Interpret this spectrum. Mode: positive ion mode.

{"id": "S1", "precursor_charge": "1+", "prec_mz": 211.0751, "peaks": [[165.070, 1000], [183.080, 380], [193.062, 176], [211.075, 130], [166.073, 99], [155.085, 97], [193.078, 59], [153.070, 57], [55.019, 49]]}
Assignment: Likely formula C14H10O2 ([M+H]+, ion C14H11O2+). RT 6.2 min. CE 55.
Peaks:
  55.019: C3H3O+
  153.070: C12H9+
  155.085: C12H11+
  165.070: C13H9+
  183.080: C13H11O+
  211.075: C14H11O2+ (precursor)

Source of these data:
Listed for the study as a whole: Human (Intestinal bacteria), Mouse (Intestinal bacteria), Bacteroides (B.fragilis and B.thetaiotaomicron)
Instrument: Thermo Q-Exactive HF
Preparation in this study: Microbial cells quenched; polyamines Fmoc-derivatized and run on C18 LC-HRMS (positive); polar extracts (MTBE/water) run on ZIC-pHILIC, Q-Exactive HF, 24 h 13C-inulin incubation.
Sample: material: culture medium supernatant; time: 24 h; treatment: 13C-labelled inulin tracer; method: Fmoc-derivatization-LC-HRMS
Project: Investigation of polyamine biosynthesis and metabolism in gut microbiome by stale isotope resolved metabolomics
Accession: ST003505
